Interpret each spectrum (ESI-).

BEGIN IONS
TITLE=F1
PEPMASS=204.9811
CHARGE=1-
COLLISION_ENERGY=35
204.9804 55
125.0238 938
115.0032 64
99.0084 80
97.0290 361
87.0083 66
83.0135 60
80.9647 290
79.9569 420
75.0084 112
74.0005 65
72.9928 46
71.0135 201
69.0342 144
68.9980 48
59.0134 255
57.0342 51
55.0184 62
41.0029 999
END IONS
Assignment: Ion C6H5O6S-, likely [M-H]- of C6H6O6S; structure open. Confidence 0.97. Retention time: 1.5 min.
Assigned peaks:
  m/z 41.0029 C2HO-
  m/z 55.0184 C3H3O-
  m/z 57.0342 C3H5O-
  m/z 59.0134 C2H3O2-
  m/z 68.9980 C3HO2-
  m/z 69.0342 C4H5O-
  m/z 71.0135 C3H3O2-
  m/z 72.9928 C2HO3-
  m/z 75.0084 C2H3O3-
  m/z 80.9647 HO3S-
  m/z 83.0135 C4H3O2-
  m/z 87.0083 C3H3O3-
  m/z 97.0290 C5H5O2-
  m/z 99.0084 C4H3O3-
  m/z 115.0032 C4H3O4- (loss of C2H2O2S)
  m/z 125.0238 C6H5O3- (loss of SO3)
  m/z 204.9804 C6H5O6S- (precursor)

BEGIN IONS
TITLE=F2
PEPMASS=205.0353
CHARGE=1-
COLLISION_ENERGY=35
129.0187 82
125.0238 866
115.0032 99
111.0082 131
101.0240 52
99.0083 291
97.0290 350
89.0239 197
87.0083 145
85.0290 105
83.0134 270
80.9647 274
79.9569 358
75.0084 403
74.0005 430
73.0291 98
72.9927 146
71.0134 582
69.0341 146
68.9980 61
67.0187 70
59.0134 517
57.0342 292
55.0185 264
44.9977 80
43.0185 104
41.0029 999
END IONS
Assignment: Ion C7H9O7-, likely [M-H]- of C7H10O7; structure open. Confidence 0.96. Retention time: 1.5 min.
Assigned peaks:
  m/z 41.0029 C2HO-
  m/z 43.0185 C2H3O-
  m/z 44.9977 CHO2-
  m/z 55.0185 C3H3O-
  m/z 57.0342 C3H5O-
  m/z 59.0134 C2H3O2-
  m/z 67.0187 C4H3O-
  m/z 68.9980 C3HO2-
  m/z 69.0341 C4H5O-
  m/z 71.0134 C3H3O2-
  m/z 72.9927 C2HO3-
  m/z 73.0291 C3H5O2-
  m/z 75.0084 C2H3O3-
  m/z 83.0134 C4H3O2-
  m/z 85.0290 C4H5O2-
  m/z 87.0083 C3H3O3-
  m/z 89.0239 C3H5O3-
  m/z 97.0290 C5H5O2-
  m/z 99.0083 C4H3O3-
  m/z 101.0240 C4H5O3-
  m/z 111.0082 C5H3O3- (loss of C2H6O4)
  m/z 115.0032 C4H3O4- (loss of C3H6O3)
  m/z 125.0238 C6H5O3- (loss of CH4O4)
  m/z 129.0187 C5H5O4- (loss of C2H4O3)

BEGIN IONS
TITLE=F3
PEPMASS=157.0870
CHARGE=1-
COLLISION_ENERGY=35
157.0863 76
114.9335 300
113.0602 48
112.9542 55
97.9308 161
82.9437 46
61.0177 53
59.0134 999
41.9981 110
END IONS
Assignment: Ion C8H13O3-, likely [M-H]- of C8H14O3; structure open. Confidence 0.97. Retention time: 1.6 min.
Assigned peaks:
  m/z 59.0134 C2H3O2- (loss of C6H10O)
  m/z 113.0602 C6H9O2- (loss of C2H4O)
  m/z 157.0863 C8H13O3- (precursor)
Chance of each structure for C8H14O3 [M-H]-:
  0.06 4-hydroxy-5-(2-methylpropyl)oxolan-2-one, CC(C)CC1OC(=O)CC1O
  0.04 (1-hydroxycyclohexyl)acetic acid, O=C(O)CC1(O)CCCCC1
  0.90 other

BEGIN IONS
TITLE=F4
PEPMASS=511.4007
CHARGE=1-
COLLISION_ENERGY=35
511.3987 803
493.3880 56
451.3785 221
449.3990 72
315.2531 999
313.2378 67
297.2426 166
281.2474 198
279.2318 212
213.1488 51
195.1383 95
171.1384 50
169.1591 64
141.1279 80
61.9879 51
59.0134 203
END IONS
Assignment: Best ion formula, uncertain: C30H55O6-. Confidence 0.79. Retention time: 1.4 min.
Assigned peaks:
  m/z 59.0134 C2H3O2-
  m/z 141.1279 C9H17O-
  m/z 169.1591 C11H21O-
  m/z 171.1384 C10H19O2-
  m/z 195.1383 C12H19O2-
  m/z 213.1488 C12H21O3-
  m/z 279.2318 C18H31O2-
  m/z 281.2474 C18H33O2-
  m/z 297.2426 C18H33O3-
  m/z 313.2378 C18H33O4-
  m/z 315.2531 C18H35O4-
  m/z 449.3990 C29H53O3- (loss of CH2O3)
  m/z 493.3880 C30H53O5- (loss of H2O)
  m/z 511.3987 C30H55O6- (precursor)

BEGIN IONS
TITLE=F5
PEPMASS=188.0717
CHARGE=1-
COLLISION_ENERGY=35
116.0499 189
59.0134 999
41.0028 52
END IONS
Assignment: Composition C11H10NO2-; not identified further. Confidence 0.99. Retention time: 1.4 min.
Assigned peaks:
  m/z 41.0028 C2HO-
  m/z 59.0134 C2H3O2-
  m/z 116.0499 C8H6N- (loss of C3H4O2)

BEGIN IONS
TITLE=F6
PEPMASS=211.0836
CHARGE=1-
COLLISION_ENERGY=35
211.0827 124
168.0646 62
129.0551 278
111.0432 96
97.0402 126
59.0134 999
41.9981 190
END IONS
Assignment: Ion C8H11N4O3-, likely [M-H]- of C8H12N4O3; structure open. Confidence 0.99. Retention time: 1.6 min.
Assigned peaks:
  m/z 41.9981 CNO-
  m/z 59.0134 C2H3O2-
  m/z 97.0402 C4H5N2O-
  m/z 129.0551 C6H9O3- (loss of C2H2N4)
  m/z 211.0827 C8H11N4O3- (precursor)
Chance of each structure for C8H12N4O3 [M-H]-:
  0.23 CN(C=O)c1c(N)n(C)c(=O)n(C)c1=O
  0.77 other

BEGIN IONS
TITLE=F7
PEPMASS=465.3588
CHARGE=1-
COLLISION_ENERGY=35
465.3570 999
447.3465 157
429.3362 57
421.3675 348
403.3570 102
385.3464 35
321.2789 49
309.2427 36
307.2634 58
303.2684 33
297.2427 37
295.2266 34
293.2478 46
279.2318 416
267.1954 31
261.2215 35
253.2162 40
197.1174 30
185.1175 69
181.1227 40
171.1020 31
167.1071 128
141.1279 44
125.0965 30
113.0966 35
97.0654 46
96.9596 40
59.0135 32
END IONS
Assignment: Ion C28H49O5-, likely [M-H]- of C28H50O5; structure open. Confidence 0.94. Retention time: 1.4 min.
Assigned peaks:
  m/z 59.0135 C2H3O2-
  m/z 97.0654 C6H9O-
  m/z 113.0966 C7H13O-
  m/z 125.0965 C8H13O-
  m/z 141.1279 C9H17O-
  m/z 167.1071 C10H15O2-
  m/z 171.1020 C9H15O3-
  m/z 181.1227 C11H17O2-
  m/z 185.1175 C10H17O3-
  m/z 197.1174 C11H17O3-
  m/z 253.2162 C16H29O2-
  m/z 261.2215 C18H29O-
  m/z 267.1954 C16H27O3-
  m/z 279.2318 C18H31O2-
  m/z 293.2478 C19H33O2-
  m/z 295.2266 C18H31O3-
  m/z 297.2427 C18H33O3-
  m/z 303.2684 C21H35O-
  m/z 307.2634 C20H35O2-
  m/z 309.2427 C19H33O3-
  m/z 321.2789 C21H37O2-
  m/z 385.3464 C27H45O- (loss of CH4O4)
  m/z 403.3570 C27H47O2- (loss of CH2O3)
  m/z 421.3675 C27H49O3- (loss of CO2)
  m/z 429.3362 C28H45O3- (loss of 2 H2O)
  m/z 447.3465 C28H47O4- (loss of H2O)
  m/z 465.3570 C28H49O5- (precursor)

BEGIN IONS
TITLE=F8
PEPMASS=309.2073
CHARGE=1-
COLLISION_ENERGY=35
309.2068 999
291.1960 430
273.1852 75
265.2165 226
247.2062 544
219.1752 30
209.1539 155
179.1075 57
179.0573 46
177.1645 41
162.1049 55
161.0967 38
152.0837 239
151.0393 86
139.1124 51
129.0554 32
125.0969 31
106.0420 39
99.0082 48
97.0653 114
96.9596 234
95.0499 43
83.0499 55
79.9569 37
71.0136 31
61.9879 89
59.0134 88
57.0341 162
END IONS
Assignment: Composition C18H29O4-; not identified further. Class: Fatty Acyls. Confidence 1.00. Retention time: 1.5 min.
Assigned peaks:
  m/z 57.0341 C3H5O-
  m/z 59.0134 C2H3O2-
  m/z 71.0136 C3H3O2-
  m/z 83.0499 C5H7O-
  m/z 95.0499 C6H7O-
  m/z 97.0653 C6H9O-
  m/z 99.0082 C4H3O3-
  m/z 125.0969 C8H13O-
  m/z 129.0554 C6H9O3-
  m/z 139.1124 C9H15O-
  m/z 151.0393 C8H7O3-
  m/z 152.0837 C9H12O2-•
  m/z 161.0967 C11H13O-
  m/z 162.1049 C11H14O-•
  m/z 177.1645 C13H21-
  m/z 179.1075 C11H15O2-
  m/z 209.1539 C13H21O2-
  m/z 219.1752 C15H23O- (loss of C3H6O3)
  m/z 247.2062 C17H27O- (loss of CH2O3)
  m/z 265.2165 C17H29O2- (loss of CO2)
  m/z 273.1852 C18H25O2- (loss of 2 H2O)
  m/z 291.1960 C18H27O3- (loss of H2O)
  m/z 309.2068 C18H29O4- (precursor)

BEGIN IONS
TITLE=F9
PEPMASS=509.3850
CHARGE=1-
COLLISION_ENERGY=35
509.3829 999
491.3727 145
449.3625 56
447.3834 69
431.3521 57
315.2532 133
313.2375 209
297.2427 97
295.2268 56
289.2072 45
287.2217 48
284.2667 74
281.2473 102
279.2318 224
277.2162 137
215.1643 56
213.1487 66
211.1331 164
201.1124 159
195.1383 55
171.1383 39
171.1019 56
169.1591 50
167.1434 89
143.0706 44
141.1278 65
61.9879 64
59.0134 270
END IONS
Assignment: Best ion formula, uncertain: C30H53O6-. Confidence 0.84. Retention time: 1.4 min.
Assigned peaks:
  m/z 59.0134 C2H3O2-
  m/z 141.1278 C9H17O-
  m/z 143.0706 C7H11O3-
  m/z 167.1434 C11H19O-
  m/z 169.1591 C11H21O-
  m/z 171.1019 C9H15O3-
  m/z 171.1383 C10H19O2-
  m/z 195.1383 C12H19O2-
  m/z 201.1124 C10H17O4-
  m/z 211.1331 C12H19O3-
  m/z 213.1487 C12H21O3-
  m/z 215.1643 C12H23O3-
  m/z 277.2162 C18H29O2-
  m/z 279.2318 C18H31O2-
  m/z 281.2473 C18H33O2-
  m/z 287.2217 C16H31O4-
  m/z 295.2268 C18H31O3-
  m/z 297.2427 C18H33O3-
  m/z 313.2375 C18H33O4-
  m/z 315.2532 C18H35O4-
  m/z 431.3521 C28H47O3- (loss of C2H6O3)
  m/z 447.3834 C29H51O3- (loss of CH2O3)
  m/z 449.3625 C28H49O4- (loss of C2H4O2)
  m/z 491.3727 C30H51O5- (loss of H2O)
  m/z 509.3829 C30H53O6- (precursor)

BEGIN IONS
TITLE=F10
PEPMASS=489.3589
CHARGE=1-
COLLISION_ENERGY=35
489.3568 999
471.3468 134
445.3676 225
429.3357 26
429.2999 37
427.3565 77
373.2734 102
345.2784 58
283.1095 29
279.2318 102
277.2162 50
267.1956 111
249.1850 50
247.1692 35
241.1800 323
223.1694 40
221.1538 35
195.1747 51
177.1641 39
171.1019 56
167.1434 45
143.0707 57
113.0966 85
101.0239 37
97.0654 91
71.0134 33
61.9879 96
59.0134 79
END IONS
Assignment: Composition C30H49O5-; not identified further. Confidence 0.98. Retention time: 1.4 min.
Assigned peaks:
  m/z 59.0134 C2H3O2-
  m/z 71.0134 C3H3O2-
  m/z 97.0654 C6H9O-
  m/z 101.0239 C4H5O3-
  m/z 113.0966 C7H13O-
  m/z 143.0707 C7H11O3-
  m/z 167.1434 C11H19O-
  m/z 171.1019 C9H15O3-
  m/z 177.1641 C13H21-
  m/z 195.1747 C13H23O-
  m/z 221.1538 C14H21O2-
  m/z 223.1694 C14H23O2-
  m/z 241.1800 C14H25O3-
  m/z 247.1692 C16H23O2-
  m/z 249.1850 C16H25O2-
  m/z 267.1956 C16H27O3-
  m/z 277.2162 C18H29O2-
  m/z 279.2318 C18H31O2-
  m/z 345.2784 C23H37O2-
  m/z 373.2734 C24H37O3-
  m/z 427.3565 C29H47O2- (loss of CH2O3)
  m/z 429.2999 C27H41O4- (loss of C3H8O)
  m/z 429.3357 C28H45O3- (loss of C2H4O2)
  m/z 445.3676 C29H49O3- (loss of CO2)
  m/z 471.3468 C30H47O4- (loss of H2O)
  m/z 489.3568 C30H49O5- (precursor)

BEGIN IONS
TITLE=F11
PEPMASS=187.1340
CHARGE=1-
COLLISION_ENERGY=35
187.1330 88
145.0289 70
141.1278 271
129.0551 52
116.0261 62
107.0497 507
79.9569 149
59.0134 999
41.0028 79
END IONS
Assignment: Composition C10H19O3-; not identified further. Confidence 0.99. Retention time: 1.6 min.
Assigned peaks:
  m/z 41.0028 C2HO-
  m/z 59.0134 C2H3O2-
  m/z 107.0497 C7H7O- (loss of C3H12O2)
  m/z 129.0551 C6H9O3- (loss of C4H10)
  m/z 141.1278 C9H17O- (loss of CH2O2)
  m/z 187.1330 C10H19O3- (precursor)

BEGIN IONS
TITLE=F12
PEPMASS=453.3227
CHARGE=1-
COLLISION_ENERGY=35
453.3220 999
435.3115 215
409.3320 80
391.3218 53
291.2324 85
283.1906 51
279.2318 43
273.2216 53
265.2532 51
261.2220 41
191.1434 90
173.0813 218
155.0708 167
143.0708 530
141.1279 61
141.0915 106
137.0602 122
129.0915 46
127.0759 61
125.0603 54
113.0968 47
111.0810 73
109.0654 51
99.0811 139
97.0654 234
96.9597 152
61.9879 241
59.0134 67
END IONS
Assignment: Composition C26H45O6-; not identified further. Confidence 0.99. Retention time: 1.5 min.
Assigned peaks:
  m/z 59.0134 C2H3O2-
  m/z 97.0654 C6H9O-
  m/z 99.0811 C6H11O-
  m/z 109.0654 C7H9O-
  m/z 111.0810 C7H11O-
  m/z 113.0968 C7H13O-
  m/z 125.0603 C7H9O2-
  m/z 127.0759 C7H11O2-
  m/z 129.0915 C7H13O2-
  m/z 137.0602 C8H9O2-
  m/z 141.0915 C8H13O2-
  m/z 141.1279 C9H17O-
  m/z 143.0708 C7H11O3-
  m/z 155.0708 C8H11O3-
  m/z 173.0813 C8H13O4-
  m/z 191.1434 C13H19O-
  m/z 261.2220 C18H29O-
  m/z 265.2532 C18H33O-
  m/z 273.2216 C19H29O-
  m/z 279.2318 C18H31O2-
  m/z 283.1906 C16H27O4-
  m/z 291.2324 C19H31O2-
  m/z 453.3220 C26H45O6- (precursor)

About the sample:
Species: Homo sapiens
MS platform: Thermo Orbitrap Fusion Lumos Tribrid
Preparation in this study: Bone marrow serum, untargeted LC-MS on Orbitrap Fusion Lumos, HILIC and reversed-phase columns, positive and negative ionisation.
This injection: clinical group: leukemia, short-term responder to CD19 CAR T therapy; time: day 28 after CAR T infusion; method: HILIC negative; material: bone marrow serum; treatment: CD19 CAR T cell therapy
Data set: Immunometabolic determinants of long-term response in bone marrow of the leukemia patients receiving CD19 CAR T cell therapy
